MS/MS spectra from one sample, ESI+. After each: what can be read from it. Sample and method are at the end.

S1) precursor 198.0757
{58.0660, 19.1} {95.0498, 5.5} [C6H7O+] {106.0657, 4.2} {107.0496, 57.0} [C7H7O+ loss of C2H5NO3] {119.0497, 6.7} [C8H7O+ loss of CH5NO3] {123.0442, 23.7} [C7H7O2+ loss of C2H5NO2] {134.0601, 9.8} [C8H8NO+ loss of CH2O2 + H2O] {135.0680, 20.8} {140.1436, 10.1} {147.0440, 11.6} {152.0707, 100.0} [C8H10NO2+ loss of CH2O2] {153.0742, 4.2} {165.0547, 15.8} {174.9852, 16.4}
Result: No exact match. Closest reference: 3-Hydroxyphenylalanine, NC(Cc1cccc(O)c1)C(=O)O ([M+H]+ 182.0812), shifted by +15.9949 (+O). So [M+H]+ of C9H11NO4. The formula is firmer than the structure. RT = 6.1 min

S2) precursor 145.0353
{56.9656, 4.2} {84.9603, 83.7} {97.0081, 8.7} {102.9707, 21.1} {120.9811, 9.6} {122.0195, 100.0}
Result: No annotation. RT = 6.2 min

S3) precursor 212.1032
{82.0533, 4.6} {83.0611, 20.4} [C4H7N2+] {84.9605, 22.2} {93.0452, 13.3} [C5H5N2+] {95.0609, 10.6} [C5H7N2+] {102.9710, 4.1} {110.0718, 100.0} [C5H8N3+] {111.0754, 7.5} {154.0614, 4.2} [C6H8N3O2+ loss of C3H6O] {188.9247, 13.9} {189.0086, 4.8} {193.9307, 10.0} {194.9440, 11.6}
Result: Likely formula C9H13N3O3 ([M+H]+, ion C9H14N3O3+). Likely class: Carboxylic acids and derivatives. Estimated probability 0.94. RT = 4.4 min

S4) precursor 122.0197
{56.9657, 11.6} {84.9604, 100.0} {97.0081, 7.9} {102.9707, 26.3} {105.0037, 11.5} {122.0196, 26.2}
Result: Unknown. RT = 4.8 min

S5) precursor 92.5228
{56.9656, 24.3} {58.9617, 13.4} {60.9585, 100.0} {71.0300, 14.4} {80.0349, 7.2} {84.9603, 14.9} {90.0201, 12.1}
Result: No annotation. RT = 6.4 min

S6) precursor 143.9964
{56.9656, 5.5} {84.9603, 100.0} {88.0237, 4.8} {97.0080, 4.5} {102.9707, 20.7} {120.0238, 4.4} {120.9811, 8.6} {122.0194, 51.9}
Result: No annotation. RT = 6.3 min

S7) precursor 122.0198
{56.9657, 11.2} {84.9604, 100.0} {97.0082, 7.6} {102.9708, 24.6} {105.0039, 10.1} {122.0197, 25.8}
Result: Unassigned. RT = 5.0 min

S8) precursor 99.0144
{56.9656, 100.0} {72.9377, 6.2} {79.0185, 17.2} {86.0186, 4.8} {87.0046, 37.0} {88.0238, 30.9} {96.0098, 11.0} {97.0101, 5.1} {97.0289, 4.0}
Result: No confident match or formula. RT = 6.1 min

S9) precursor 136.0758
{56.9654, 4.3} {91.0549, 9.9} [C7H7+ loss of CH3NO] {94.0657, 17.6} [C6H8N+ loss of C2H2O] {108.0812, 6.1} [C7H10N+ loss of CO] {118.0654, 100.0} [C8H8N+ loss of H2O] {119.0688, 7.5} {136.0758, 52.8} [C8H10NO+ precursor]
Result: Composition C8H10NO+; not identified further. Possibly formed in the source. Estimated probability 1.00. RT = 6.4 min

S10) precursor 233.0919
{84.9604, 31.4} {102.9707, 6.4} {108.0813, 39.8} [C7H10N+] {118.0655, 8.4} [C8H8N+] {120.9810, 7.7} {130.0653, 23.2} [C9H8N+] {144.0811, 17.4} [C10H10N+ loss of C2H3NO3] {146.0603, 100.0} [C9H8NO+ loss of C3H5NO2] {154.0652, 68.0} [C11H8N+ loss of CH5NO3] {158.0604, 25.7} [C10H8NO+ loss of C2H5NO2] {159.0917, 18.0} [C10H11N2+ loss of C2H2O3] {160.0761, 9.3} [C10H10NO+ loss of C2H3NO2] {169.0761, 41.9} [C11H9N2+ loss of CH2O2 + H2O] {171.0917, 95.0} [C11H11N2+ loss of CH2O3] {172.0765, 19.5} [C11H10NO+ loss of CH3NO2] {176.9381, 18.2} {187.0866, 98.3} [C11H11N2O+ loss of CH2O2] {189.1023, 33.4} [C11H13N2O+ loss of CO2] {204.9337, 6.4} {215.0824, 16.6} [C12H11N2O2+ loss of H2O] {222.9437, 10.7} {233.0926, 29.8} [C12H13N2O3+ precursor]
Result: Composition C12H13N2O3+; not identified further. Estimated probability 0.99. RT = 3.8 min.
Structure candidates for C12H12N2O3 [M+H]+, most likely first: 2-oxospiro[1H-indole-3,4'-pyrrolidine]-2'-carboxylic acid, O=C(O)C1CC2(CN1)C(=O)Nc1ccccc12 (29%); O=C(O)C1CC2(CNc3ccccc32)C(=O)N1 (4%); something else (67%)

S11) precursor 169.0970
{84.9602, 11.5} {114.0916, 14.9} [C6H12NO+ loss of C2HNO] {123.0918, 49.3} [C7H11N2+ loss of CH2O2] {142.0863, 100.0} [C7H12NO2+ loss of HCN] {169.0970, 14.3} [C8H13N2O2+ precursor]
Result: Likely formula C8H12N2O2 ([M+H]+, ion C8H13N2O2+). Likely class: Carboxylic acids and derivatives. Estimated probability 0.99. RT = 5.4 min.
Structure candidates for C8H12N2O2 [M+H]+, most likely first: 1-(cyanomethyl)piperidine-2-carboxylic acid, N#CCN1CCCCC1C(=O)O (16%); 1-(1-cyanoethyl)pyrrolidine-2-carboxylic acid, CC(C#N)N1CCCC1C(=O)O (5%); something else (79%)

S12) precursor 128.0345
{54.0346, 7.2} [C3H4N+ loss of C2H2O3] {55.0187, 6.5} [C3H3O+ loss of C2H3NO2] {55.0550, 4.0} {56.0504, 31.7} [C3H6N+ loss of C2O3] {56.9657, 24.8} {72.0452, 18.7} [C3H6NO+ loss of C2O2] {82.0295, 100.0} [C4H4NO+ loss of CH2O2] {82.0658, 7.0} {83.0611, 9.1} {84.0451, 23.4} [C4H6NO+ loss of CO2] {86.0607, 7.0} {97.0290, 5.7} {100.0250, 9.5} {100.0399, 27.8} [C4H6NO2+ loss of CO] {100.0764, 6.7} {105.0037, 12.1} {105.0391, 12.0} {118.0349, 6.1} {128.0344, 31.2} [C5H6NO3+ precursor]
Result: Composition C5H6NO3+; not identified further. Estimated probability 0.99. RT = 6.4 min

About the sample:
Organism or sample type: Equus caballus
Sample metadata: material: blood plasma; health: equine metabolic syndrome; method: dd-MS2 acquisition
Study: Metabolomics Workbench ST000244 - GNPS - Metabolomic Diagnosis in Horse
